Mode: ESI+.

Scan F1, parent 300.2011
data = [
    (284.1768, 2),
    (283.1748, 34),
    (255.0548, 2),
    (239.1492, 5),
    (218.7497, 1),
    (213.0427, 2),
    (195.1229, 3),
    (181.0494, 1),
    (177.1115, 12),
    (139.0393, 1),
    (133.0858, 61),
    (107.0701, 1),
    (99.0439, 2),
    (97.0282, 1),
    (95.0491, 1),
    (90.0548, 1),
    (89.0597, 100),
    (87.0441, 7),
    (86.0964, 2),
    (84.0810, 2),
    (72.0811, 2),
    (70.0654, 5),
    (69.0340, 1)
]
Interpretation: Best structure, with high confidence: Hexaethylene glycol, OCCOCCOCCOCCOCCOCCO (C12H26O7, [M+NH4]+). RT 40 s.
Annotated peaks: 87.0441 = C4H7O2+; 89.0597 = C4H9O2+ (piece *CCOCCO); 133.0858 = C6H13O3+ (piece *CCOCCOCCO); 239.1492 = C10H23O6+ (piece *OCCOCCOCCOCCOCCO); 283.1748 = C12H27O7+
Ranked candidates for C12H26O7 [M+NH4]+: Hexaethylene glycol, OCCOCCOCCOCCOCCOCCO 93%; other 7%

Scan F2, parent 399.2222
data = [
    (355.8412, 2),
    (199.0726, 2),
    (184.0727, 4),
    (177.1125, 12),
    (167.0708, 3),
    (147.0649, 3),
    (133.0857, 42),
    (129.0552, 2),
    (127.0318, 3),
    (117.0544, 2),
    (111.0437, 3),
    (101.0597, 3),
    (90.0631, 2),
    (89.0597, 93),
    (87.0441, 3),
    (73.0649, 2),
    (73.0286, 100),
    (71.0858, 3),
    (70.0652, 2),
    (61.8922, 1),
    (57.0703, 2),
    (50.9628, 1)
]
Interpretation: Ion C17H35O10+, likely [M+H]+ of C17H34O10; structure open. RT 42 s.
Annotated peaks: 73.0286 = C3H5O2+; 89.0597 = C4H9O2+; 133.0857 = C6H13O3+; 177.1125 = C8H17O4+
Ranked candidates for C17H34O10 [M+H]+: O=COCCOCCOCCOCCOCCOCCOCCOCCO (in silico) 17%; O=C(O)CCOCCOCCOCCOCCOCCOCCOCCO 15%; other 68%

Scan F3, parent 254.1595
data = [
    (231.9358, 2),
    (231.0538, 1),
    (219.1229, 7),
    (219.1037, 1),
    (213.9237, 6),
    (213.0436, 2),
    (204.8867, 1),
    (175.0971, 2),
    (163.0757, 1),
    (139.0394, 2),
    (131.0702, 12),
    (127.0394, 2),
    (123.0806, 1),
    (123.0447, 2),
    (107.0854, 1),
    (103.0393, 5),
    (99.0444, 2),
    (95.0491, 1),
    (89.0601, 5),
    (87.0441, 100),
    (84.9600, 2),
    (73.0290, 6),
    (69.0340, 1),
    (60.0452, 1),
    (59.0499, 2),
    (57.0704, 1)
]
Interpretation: Ion C10H24NO6+, likely [M+NH4]+ of C10H20O6; structure open. RT 47 s.
Annotated peaks: 73.0290 = C3H5O2+; 87.0441 = C4H7O2+; 89.0601 = C4H9O2+; 103.0393 = C4H7O3+; 131.0702 = C6H11O3+; 219.1229 = C10H19O5+
Ranked candidates for C10H20O6 [M+NH4]+: O=CCOCCOCCOCCOCCO 7%; 2-[2-[2-(2-hydroxyethoxy)ethoxy]ethoxy]ethyl acetate, CC(=O)OCCOCCOCCOCCO (in silico) 3%; other 90%

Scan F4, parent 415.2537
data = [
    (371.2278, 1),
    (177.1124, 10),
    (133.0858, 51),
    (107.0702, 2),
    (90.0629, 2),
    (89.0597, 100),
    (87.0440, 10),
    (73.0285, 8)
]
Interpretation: Formula C18H38O10, ion [M+H]+. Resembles Nonaethylene glycol (OCCOCCOCCOCCOCCOCCOCCOCCOCCO) but not peak for peak; possibly an isomer. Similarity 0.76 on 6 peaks. RT 50 s.
Annotated peaks: 87.0440 = C4H7O2+; 89.0597 = C4H9O2+; 107.0702 = C4H11O3+; 133.0858 = C6H13O3+; 177.1124 = C8H17O4+; 371.2278 = C16H35O9+

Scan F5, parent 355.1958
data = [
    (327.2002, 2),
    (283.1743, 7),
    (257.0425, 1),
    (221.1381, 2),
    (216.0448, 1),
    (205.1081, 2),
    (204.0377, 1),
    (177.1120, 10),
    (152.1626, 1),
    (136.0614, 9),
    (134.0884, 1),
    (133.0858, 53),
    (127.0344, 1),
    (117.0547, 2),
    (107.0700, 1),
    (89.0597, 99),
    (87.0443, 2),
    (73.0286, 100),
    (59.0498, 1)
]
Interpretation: Ion C15H31O9+, likely [M+H]+ of C15H30O9; structure open. RT 52 s.
Annotated peaks: 73.0286 = C3H5O2+; 89.0597 = C4H9O2+; 133.0858 = C6H13O3+; 177.1120 = C8H17O4+; 283.1743 = C12H27O7+
Ranked candidates for C15H30O9 [M+H]+: O=COCCOCCOCCOCCOCCOCCOCCO (in silico) 22%; other 78%

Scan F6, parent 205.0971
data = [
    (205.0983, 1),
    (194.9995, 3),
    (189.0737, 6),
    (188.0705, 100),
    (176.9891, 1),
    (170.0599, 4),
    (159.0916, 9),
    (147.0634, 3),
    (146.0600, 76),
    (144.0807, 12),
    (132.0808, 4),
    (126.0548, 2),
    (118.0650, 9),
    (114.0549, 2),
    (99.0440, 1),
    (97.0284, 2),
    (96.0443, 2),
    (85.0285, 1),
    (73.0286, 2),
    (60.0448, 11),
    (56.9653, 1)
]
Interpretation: Putatively Tryptophan (C11H12N2O2, [M+H]+): NC(Cc1c[nH]c2ccccc12)C(=O)O The isomer O=C(O)CNCc1c[nH]c2ccccc12 fits about as well. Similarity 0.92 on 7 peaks. RT 61 s.
Annotated peaks: 118.0650 = C8H8N+; 132.0808 = C9H10N+; 144.0807 = C10H10N+; 146.0600 = C9H8NO+; 159.0916 = C10H11N2+; 170.0599 = C11H8NO+; 188.0705 = C11H10NO2+; 205.0983 = C11H13N2O2+ (precursor)

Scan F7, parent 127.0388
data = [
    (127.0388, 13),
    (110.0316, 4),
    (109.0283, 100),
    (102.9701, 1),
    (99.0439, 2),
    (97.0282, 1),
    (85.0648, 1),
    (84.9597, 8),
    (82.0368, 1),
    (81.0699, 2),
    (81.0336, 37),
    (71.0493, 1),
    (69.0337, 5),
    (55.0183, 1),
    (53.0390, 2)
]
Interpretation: The ion is C6H7O3+. RT 73 s.
Annotated peaks: 69.0337 = C4H5O+; 81.0336 = C5H5O+; 109.0283 = C6H5O2+; 127.0388 = C6H7O3+ (precursor)

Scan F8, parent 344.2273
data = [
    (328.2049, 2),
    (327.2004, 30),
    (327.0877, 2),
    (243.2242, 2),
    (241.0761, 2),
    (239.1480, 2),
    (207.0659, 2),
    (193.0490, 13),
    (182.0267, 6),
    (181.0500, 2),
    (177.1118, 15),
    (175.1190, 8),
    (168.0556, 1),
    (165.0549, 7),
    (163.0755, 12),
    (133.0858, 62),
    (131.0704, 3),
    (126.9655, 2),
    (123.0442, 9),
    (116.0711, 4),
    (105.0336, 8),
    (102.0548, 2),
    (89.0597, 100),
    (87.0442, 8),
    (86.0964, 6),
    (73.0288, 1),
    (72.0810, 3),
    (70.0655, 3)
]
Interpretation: Best structure, with high confidence: heptaethylene glycol, OCCOCCOCCOCCOCCOCCOCCO (C14H30O8, [M+NH4]+). Class: Organooxygen compounds. RT 78 s.
Annotated peaks: 87.0442 = C4H7O2+; 89.0597 = C4H9O2+ (piece *CCOCCO); 105.0336 = C7H5O+; 123.0442 = C7H7O2+; 133.0858 = C6H13O3+ (piece *CCOCCOCCO); 163.0755 = C10H11O2+; 165.0549 = C9H9O3+; 177.1118 = C8H17O4+ (piece *CCOCCOCCOCCO); 327.2004 = C14H31O8+
Ranked candidates for C14H30O8 [M+NH4]+: heptaethylene glycol, OCCOCCOCCOCCOCCOCCOCCO 92%; other 8%

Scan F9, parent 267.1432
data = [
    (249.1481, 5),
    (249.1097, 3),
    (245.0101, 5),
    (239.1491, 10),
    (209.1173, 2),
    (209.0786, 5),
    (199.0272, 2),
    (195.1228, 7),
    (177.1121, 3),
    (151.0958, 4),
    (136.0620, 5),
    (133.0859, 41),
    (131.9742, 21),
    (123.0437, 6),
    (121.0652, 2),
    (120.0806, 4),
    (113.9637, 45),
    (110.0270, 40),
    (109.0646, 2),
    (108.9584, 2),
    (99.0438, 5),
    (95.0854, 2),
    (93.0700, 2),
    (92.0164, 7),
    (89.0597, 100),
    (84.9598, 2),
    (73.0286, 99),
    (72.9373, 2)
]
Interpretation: Ion C11H23O7+, likely [M+H]+ of C11H22O7; structure open. RT 80 s.
Annotated peaks: 73.0286 = C3H5O2+; 89.0597 = C4H9O2+; 99.0438 = C5H7O2+; 123.0437 = C7H7O2+; 133.0859 = C6H13O3+; 151.0958 = C6H15O4+; 195.1228 = C8H19O5+; 239.1491 = C10H23O6+
Ranked candidates for C11H22O7 [M+H]+: O=COCCOCCOCCOCCOCCO (in silico) 13%; other 87%

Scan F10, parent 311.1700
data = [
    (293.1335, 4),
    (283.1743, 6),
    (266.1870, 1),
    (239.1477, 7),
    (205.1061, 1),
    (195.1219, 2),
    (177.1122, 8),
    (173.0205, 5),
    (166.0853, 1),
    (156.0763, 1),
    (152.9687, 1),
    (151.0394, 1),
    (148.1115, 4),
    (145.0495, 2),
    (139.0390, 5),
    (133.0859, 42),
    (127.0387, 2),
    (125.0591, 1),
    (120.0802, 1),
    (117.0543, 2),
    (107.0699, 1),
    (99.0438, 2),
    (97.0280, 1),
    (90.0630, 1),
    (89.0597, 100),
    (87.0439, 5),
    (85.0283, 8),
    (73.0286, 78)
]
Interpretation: Ion C13H27O8+, likely [M+H]+ of C13H26O8; structure open. RT 82 s.
Annotated peaks: 73.0286 = C3H5O2+; 85.0283 = C4H5O2+; 87.0439 = C4H7O2+; 89.0597 = C4H9O2+; 133.0859 = C6H13O3+; 139.0390 = C7H7O3+; 177.1122 = C8H17O4+; 239.1477 = C10H23O6+; 283.1743 = C12H27O7+
Ranked candidates for C13H26O8 [M+H]+: O=COCCOCCOCCOCCOCCOCCO 57%; O=C(O)CCOCCOCCOCCOCCOCCO 3%; other 40%

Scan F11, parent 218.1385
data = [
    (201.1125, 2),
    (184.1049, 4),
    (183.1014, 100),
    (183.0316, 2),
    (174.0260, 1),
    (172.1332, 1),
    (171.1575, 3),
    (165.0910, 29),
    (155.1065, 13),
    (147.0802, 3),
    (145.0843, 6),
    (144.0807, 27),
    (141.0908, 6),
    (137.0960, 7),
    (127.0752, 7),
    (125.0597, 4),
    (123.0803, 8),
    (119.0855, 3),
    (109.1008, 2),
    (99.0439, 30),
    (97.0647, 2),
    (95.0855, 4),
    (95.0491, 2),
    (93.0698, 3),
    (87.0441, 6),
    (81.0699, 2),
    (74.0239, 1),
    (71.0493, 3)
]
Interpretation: The ion is C10H20NO4+. RT 90 s.
Annotated peaks: 87.0441 = C4H7O2+; 95.0855 = C7H11+; 99.0439 = C5H7O2+; 123.0803 = C8H11O+; 125.0597 = C7H9O2+; 127.0752 = C7H11O2+; 137.0960 = C9H13O+; 141.0908 = C8H13O2+; 155.1065 = C9H15O2+; 165.0910 = C10H13O2+; 183.1014 = C10H15O3+

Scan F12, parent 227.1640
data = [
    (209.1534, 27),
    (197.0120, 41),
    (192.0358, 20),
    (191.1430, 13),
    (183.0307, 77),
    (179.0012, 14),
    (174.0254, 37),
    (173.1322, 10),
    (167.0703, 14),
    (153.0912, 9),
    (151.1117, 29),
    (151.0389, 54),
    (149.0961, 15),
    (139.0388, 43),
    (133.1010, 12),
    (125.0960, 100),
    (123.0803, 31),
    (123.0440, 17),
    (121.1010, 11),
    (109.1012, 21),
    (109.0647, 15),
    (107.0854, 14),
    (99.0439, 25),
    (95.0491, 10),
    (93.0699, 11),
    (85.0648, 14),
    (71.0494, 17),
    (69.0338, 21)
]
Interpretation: Ion C13H23O3+, likely [M+H]+ of C13H22O3; structure open. RT 91 s.
Annotated peaks: 69.0338 = C4H5O+; 71.0494 = C4H7O+; 85.0648 = C5H9O+; 93.0699 = C7H9+; 95.0491 = C6H7O+; 99.0439 = C5H7O2+; 107.0854 = C8H11+; 109.0647 = C7H9O+; 109.1012 = C8H13+; 121.1010 = C9H13+; 123.0440 = C7H7O2+; 123.0803 = C8H11O+; 125.0960 = C8H13O+; 133.1010 = C10H13+; 149.0961 = C10H13O+; 151.1117 = C10H15O+; 153.0912 = C9H13O2+; 173.1322 = C13H17+; 191.1430 = C13H19O+; 209.1534 = C13H21O2+

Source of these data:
Source given for the study: environmental samples
MS platform: Q Exactive
Preparation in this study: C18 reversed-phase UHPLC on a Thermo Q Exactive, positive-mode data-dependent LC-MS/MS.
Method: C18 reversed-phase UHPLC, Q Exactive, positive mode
Study: EMP 500 Metabolomics
